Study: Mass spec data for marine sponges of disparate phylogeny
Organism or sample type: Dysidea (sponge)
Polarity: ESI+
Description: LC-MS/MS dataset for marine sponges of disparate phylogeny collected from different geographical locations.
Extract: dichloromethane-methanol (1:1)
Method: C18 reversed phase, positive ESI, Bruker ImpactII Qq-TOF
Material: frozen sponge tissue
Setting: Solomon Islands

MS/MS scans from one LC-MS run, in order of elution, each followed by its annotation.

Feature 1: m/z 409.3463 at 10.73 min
83.0863=17 (C6H11+)
97.1016=10 (C7H13+)
128.0703=10
157.1007=8 (C12H13+)
159.1164=8 (C12H15+)
209.1324=9 (C16H17+)
251.1796=12 (C19H23+)
252.1866=14 (C19H24+•)
253.1956=18 (C19H25+)
269.1900=17 (C19H25O+)
270.1969=12 (C19H26O+•)
271.2050=23 (C19H27O+)
391.3365=20 (C29H43+ loss of H2O)
409.3470=100 (precursor)
Interpretation: Ion formula C29H45O+; adduct and structure open. Class: Steroids and steroid derivatives.

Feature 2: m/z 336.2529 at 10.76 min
88.1123=19 (C5H14N+)
105.0701=17 (C8H9+)
147.1162=9 (C11H15+)
159.1164=7 (C12H15+)
161.1323=11 (C12H17+)
171.1168=27 (C13H15+)
182.1174=6 (C10H16NO2+)
185.1323=12
189.1273=9 (C13H17O+)
231.1377=15
249.1480=14 (C15H21O3+ loss of C5H13N)
318.2424=11 (C20H32NO2+ loss of H2O)
334.2363=23
336.2532=100 (precursor)
Interpretation: Ion formula C20H34NO3+; adduct and structure open.

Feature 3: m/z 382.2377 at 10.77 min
93.0703=5 (C7H9+)
103.0541=4 (C8H7+)
121.0648=72 (C8H9O+)
122.0678=6
126.0557=3 (C6H8NO2+)
187.1477=3 (C14H19+)
246.1126=4 (C14H16NO3+)
382.2373=100 (precursor)
Interpretation: Ion formula C24H32NO3+; adduct and structure open.

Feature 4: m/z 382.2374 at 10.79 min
91.0548=3
93.0701=4 (C7H9+)
103.0543=3 (C8H7+)
107.0857=2
119.0850=2
121.0649=83 (C8H9O+)
122.0682=7
126.0556=3
185.1325=2
187.1491=3
246.1119=4 (C14H16NO3+)
262.1791=2
350.2115=3
382.2375=100 (precursor)
Interpretation: Ion formula C24H32NO3+; adduct and structure open.

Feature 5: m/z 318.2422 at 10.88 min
93.0700=12 (C7H9+)
105.0698=6 (C8H9+)
119.0855=8 (C9H11+)
121.1012=45
145.1006=7 (C11H13+)
159.1165=9 (C12H15+)
161.1322=7 (C12H17+)
185.1321=7 (C14H17+)
189.1278=10 (C13H17O+)
203.1428=26 (C14H19O+)
231.1376=64 (C15H19O2+ loss of C5H13N)
232.1407=10
300.2325=17 (C20H30NO+ loss of H2O)
318.2428=100 (precursor)
Interpretation: Likely formula C20H31NO2 ([M+H]+, ion C20H32NO2+). Class: Prenol lipids.

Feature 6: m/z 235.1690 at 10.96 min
81.0702=7 (C6H9+)
93.0700=7 (C7H9+)
95.0853=7 (C7H11+)
99.0441=23 (C5H7O2+)
105.0697=9 (C8H9+)
107.0857=9 (C8H11+)
119.0851=7 (C9H11+)
133.1007=6 (C10H13+)
149.1322=5 (C11H17+ loss of C4H6O2)
173.1320=7 (C13H17+ loss of C2H6O2)
189.1646=6 (C14H21+ loss of CH2O2)
233.1541=14
235.1692=100 (precursor)
Interpretation: Ion formula C15H23O2+; adduct and structure open.

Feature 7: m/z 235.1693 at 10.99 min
81.0706=6 (C6H9+)
99.0443=24 (C5H7O2+)
105.0705=7 (C8H9+)
107.0858=8 (C8H11+)
119.0851=7 (C9H11+)
135.1173=5
179.1063=5 (C11H15O2+ loss of C4H8)
233.1525=14
235.1694=100 (precursor)
Interpretation: Likely formula C15H22O2 ([M+H]+, ion C15H23O2+).

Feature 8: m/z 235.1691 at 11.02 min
81.0698=5 (C6H9+)
93.0703=6 (C7H9+)
95.0861=5 (C7H11+)
99.0443=18 (C5H7O2+)
105.0700=7 (C8H9+)
107.0857=5 (C8H11+)
121.1013=5
173.1330=5 (C13H17+ loss of C2H6O2)
233.1524=12
235.1693=100 (precursor)
Interpretation: Likely formula C15H22O2 ([M+H]+, ion C15H23O2+).

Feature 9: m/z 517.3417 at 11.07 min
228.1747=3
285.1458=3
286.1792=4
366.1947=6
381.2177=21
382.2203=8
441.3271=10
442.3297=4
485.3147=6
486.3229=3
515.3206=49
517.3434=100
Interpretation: Not annotated.

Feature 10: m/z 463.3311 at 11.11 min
80.0496=46 (C5H6N+)
113.0710=4 (C5H9N2O+)
135.1171=6
141.0655=16 (C6H9N2O2+)
216.1746=95 (C15H22N+)
217.1776=15
230.1535=33 (C15H20NO+)
231.1571=4
424.9932=5
426.9901=4
445.3211=100 (C30H41N2O+ loss of H2O)
446.3243=30
447.3280=7
463.3330=5 (precursor)
Interpretation: Ion formula C30H43N2O2+; adduct and structure open.

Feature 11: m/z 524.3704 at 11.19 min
86.0964=6 (C5H12N+)
125.0000=6 (C2H6O4P+)
161.1324=22 (C12H17+)
171.1171=10 (C13H15+)
184.0733=100 (C5H15NO4P+)
185.0759=6
185.1319=5 (C14H17+)
189.1273=20 (C13H17O+)
231.1380=16 (C15H19O2+)
504.3112=21
505.3147=8
521.3374=5
522.3240=17
524.3718=30 (precursor)
Interpretation: Lipid: LPC 18:0 (C26H54NO7P, [M+H]+). Branching and the place of the chain on the backbone are not determined.

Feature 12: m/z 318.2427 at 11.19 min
119.0856=9 (C9H11+)
121.1012=16
152.0703=42 (C8H10NO2+)
159.1167=5 (C12H15+)
182.1166=6 (C10H16NO2+)
185.1319=7 (C14H17+)
203.1432=10 (C14H19O+)
230.1540=6 (C15H20NO+ loss of C5H12O)
231.1376=16 (C15H19O2+ loss of C5H13N)
288.1960=32 (C18H26NO2+ loss of C2H6)
289.2003=8
300.2330=27 (C20H30NO+ loss of H2O)
316.1922=6
318.2431=100 (precursor)
Interpretation: Likely formula C20H31NO2 ([M+H]+, ion C20H32NO2+).

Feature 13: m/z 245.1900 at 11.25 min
105.0705=5 (C8H9+)
107.0492=37 (C7H7O+)
121.0644=9 (C8H9O+)
133.0645=10 (C9H9O+)
146.0719=7
147.0800=18 (C10H11O+ loss of C7H14)
161.0961=100 (C11H13O+ loss of C6H12)
162.0992=13
245.1900=55 (precursor)
Interpretation: Ion formula C17H25O+; adduct and structure open.

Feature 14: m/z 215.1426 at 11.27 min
91.0542=17 (C7H7+)
105.0698=27 (C8H9+)
117.0698=14 (C9H9+ loss of C6H10O)
119.0857=13 (C9H11+ loss of C6H8O)
129.0693=20 (C10H9+ loss of C5H10O)
131.0851=22 (C10H11+ loss of C5H8O)
143.0851=22 (C11H11+ loss of C4H8O)
145.1008=39 (C11H13+ loss of C4H6O)
155.0856=13 (C12H11+ loss of C3H8O)
157.1009=26 (C12H13+ loss of C3H6O)
167.0856=15 (C13H11+ loss of C2H8O)
187.1480=34 (C14H19+ loss of CO)
197.1317=31 (C15H17+ loss of H2O)
215.1427=100 (precursor)
Interpretation: Ion formula C15H19O+; adduct and structure open. Class: Prenol lipids.

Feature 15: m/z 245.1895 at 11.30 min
107.0491=39 (C7H7O+)
121.0646=11 (C8H9O+)
133.0643=11 (C9H9O+)
133.1012=5 (C10H13+)
146.0729=7
147.0795=15 (C10H11O+ loss of C7H14)
161.0959=100 (C11H13O+ loss of C6H12)
162.0988=12
245.1903=38 (precursor)
Interpretation: Ion formula C17H25O+; adduct and structure open.

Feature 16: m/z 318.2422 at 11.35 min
93.0700=10 (C7H9+)
105.0699=6 (C8H9+)
119.0854=10 (C9H11+)
121.1010=56
145.1011=9 (C11H13+)
159.1166=12 (C12H15+)
161.1322=8 (C12H17+)
182.1173=6 (C10H16NO2+)
185.1324=9 (C14H17+)
189.1273=10 (C13H17O+)
203.1427=29 (C14H19O+)
231.1376=64 (C15H19O2+ loss of C5H13N)
232.1412=10
318.2426=100 (precursor)
Interpretation: Ion formula C20H32NO2+; adduct and structure open.

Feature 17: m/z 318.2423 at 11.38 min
81.0700=6 (C6H9+)
93.0699=9 (C7H9+)
119.0854=12 (C9H11+)
121.1010=56
145.1010=10 (C11H13+)
159.1165=12 (C12H15+)
161.1322=8 (C12H17+)
182.1171=6 (C10H16NO2+)
185.1324=9 (C14H17+)
189.1271=10 (C13H17O+)
203.1428=30 (C14H19O+)
231.1375=65 (C15H19O2+ loss of C5H13N)
232.1411=11
318.2424=100 (precursor)
Interpretation: Ion formula C20H32NO2+; adduct and structure open. Class: Prenol lipids.

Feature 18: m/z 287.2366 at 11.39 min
107.0492=100 (C7H7O+)
108.0520=7
121.0643=16 (C8H9O+)
135.0812=4 (C9H11O+)
147.0807=6 (C10H11O+)
161.0957=15 (C11H13O+)
266.1467=4
275.1516=5
285.1461=30
287.2364=18 (precursor)
Interpretation: Ion formula C20H31O+; adduct and structure open.
Ranked candidates for C20H30O [M+H]+: 14-Isopropylpodocarpa-8,11,13-trien-13-ol, CC(C)c1c(O)ccc2c1CCC1C(C)(C)CCCC21C: 15%; Ferruginol, CC(C)c1cc2c(cc1O)C1(C)CCCC(C)(C)C1CC2: 5%; not listed: 80%

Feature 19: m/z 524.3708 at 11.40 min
124.9995=7 (C2H6O4P+)
161.1325=11 (C12H17+)
184.0732=77 (C5H15NO4P+)
189.1271=10 (C13H17O+)
231.1385=9 (C15H19O2+)
309.2240=7
353.3059=7 (C22H41O3+)
445.3487=27
446.3053=8
504.3115=11
521.3639=100
522.3251=13
522.3658=19
524.3711=26
Interpretation: Lipid: LPC 18:0 (C26H54NO7P, [M+H]+).

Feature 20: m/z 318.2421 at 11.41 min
93.0699=10 (C7H9+)
105.0698=6 (C8H9+)
119.0854=11 (C9H11+)
121.1010=60
145.1009=11 (C11H13+)
159.1165=12 (C12H15+)
161.1323=8 (C12H17+)
182.1175=7 (C10H16NO2+)
185.1321=10 (C14H17+)
189.1271=11 (C13H17O+)
203.1426=31 (C14H19O+)
231.1375=66 (C15H19O2+ loss of C5H13N)
232.1410=10
318.2423=100 (precursor)
Interpretation: Ion formula C20H32NO2+; adduct and structure open.

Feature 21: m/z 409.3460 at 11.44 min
81.0699=8 (C6H9+)
95.0859=9 (C7H11+)
109.1011=9 (C8H13+)
145.1009=9 (C11H13+)
147.1167=9 (C11H15+)
159.1166=11 (C12H15+)
211.1482=9 (C16H19+)
252.1870=17 (C19H24+•)
253.1946=22 (C19H25+)
269.1900=9 (C19H25O+)
270.1972=14 (C19H26O+•)
271.2053=18 (C19H27O+)
391.3357=22 (C29H43+ loss of H2O)
409.3462=100 (precursor)
Interpretation: Ion formula C29H45O+; adduct and structure open.

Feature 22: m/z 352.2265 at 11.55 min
93.0699=10 (C7H9+)
105.0697=16 (C8H9+)
119.0854=12 (C9H11+)
121.1011=65
122.1034=7
145.1012=10 (C11H13+)
159.1164=13 (C12H15+)
161.1320=9 (C12H17+)
185.1318=10 (C14H17+)
189.1271=11 (C13H17O+)
203.1426=33 (C14H19O+)
231.1376=70 (C15H19O2+)
232.1410=11
352.2267=100 (precursor)
Interpretation: Ion formula C23H30NO2+; adduct and structure open.

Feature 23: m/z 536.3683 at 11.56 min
86.0964=9 (C5H12N+)
104.1069=48 (C5H14NO+)
105.1102=3
124.9993=11 (C2H6O4P+)
166.0630=3
173.1322=3
184.0730=92 (C5H15NO4P+)
185.0760=4
321.1600=3
367.1655=6
446.3056=5
503.3252=3
533.3629=6
536.3685=100 (precursor)
Interpretation: lysophosphatidylcholine; LPC 19:1; C27H54NO7P; [M+H]+. Double-bond position and branching are not determined.

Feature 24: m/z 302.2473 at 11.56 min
96.0444=12 (C5H6NO+)
105.0690=5 (C8H9+)
166.1224=30 (C10H16NO+)
300.2318=14
302.2476=100 (precursor)
Interpretation: Ion formula C20H32NO+; adduct and structure open.

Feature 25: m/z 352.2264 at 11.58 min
81.0702=6 (C6H9+)
93.0701=8 (C7H9+)
105.0699=12 (C8H9+)
119.0854=10 (C9H11+)
121.1009=52
145.1005=9 (C11H13+)
159.1166=11 (C12H15+)
161.1319=7 (C12H17+)
185.1324=9 (C14H17+)
189.1273=10 (C13H17O+)
203.1427=28 (C14H19O+)
231.1376=69 (C15H19O2+)
232.1411=11
352.2268=100 (precursor)
Interpretation: Ion formula C23H30NO2+; adduct and structure open.

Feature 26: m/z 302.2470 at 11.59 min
96.0443=15 (C5H6NO+)
107.0849=5 (C8H11+)
110.0602=6 (C6H8NO+)
135.1169=6
166.1219=31 (C10H16NO+)
300.2321=9
302.2481=100 (precursor)
Interpretation: Ion formula C20H32NO+; adduct and structure open.

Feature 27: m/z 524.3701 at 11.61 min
86.0966=12 (C5H12N+)
104.1070=32 (C5H14NO+)
124.9996=12 (C2H6O4P+)
166.0626=3
184.0729=100 (C5H15NO4P+)
185.0765=6
341.3047=2
521.3635=3
524.3706=72 (precursor)
Interpretation: [M+H]+ of LPC 18:0, C26H54NO7P (rule-based lipid annotation).

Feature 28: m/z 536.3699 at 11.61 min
86.0964=10 (C5H12N+)
104.1070=52 (C5H14NO+)
121.1014=3
124.9995=12 (C2H6O4P+)
166.0630=3
184.0730=100 (C5H15NO4P+)
185.0762=6
196.0741=3
321.1594=3
367.1646=4
518.2902=2
518.3611=3
533.3642=7
536.3704=100 (precursor)
Interpretation: Fragments are those of a lysophosphatidylcholine. Mass fits LPC 19:1, C27H54NO7P, as [M+H]+.

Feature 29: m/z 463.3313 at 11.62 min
80.0494=20 (C5H6N+)
93.0698=5 (C7H9+)
94.0655=9 (C6H8N+)
108.0811=6 (C7H10N+)
119.0853=6 (C9H11+)
121.1015=6
141.0652=10 (C6H9N2O2+)
173.1325=13 (C13H17+)
216.1744=100 (C15H22N+)
217.1777=18
230.1537=20 (C15H20NO+)
445.3210=76 (C30H41N2O+ loss of H2O)
446.3244=24
463.3318=29 (precursor)
Interpretation: Ion formula C30H43N2O2+; adduct and structure open.

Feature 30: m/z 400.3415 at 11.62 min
85.0286=44 (C4H5O2+)
144.1009=3 (C7H14NO2+)
343.1850=3
400.3421=100 (precursor)
Interpretation: Ion formula C23H46NO4+; adduct and structure open. Class: Fatty Acyls.
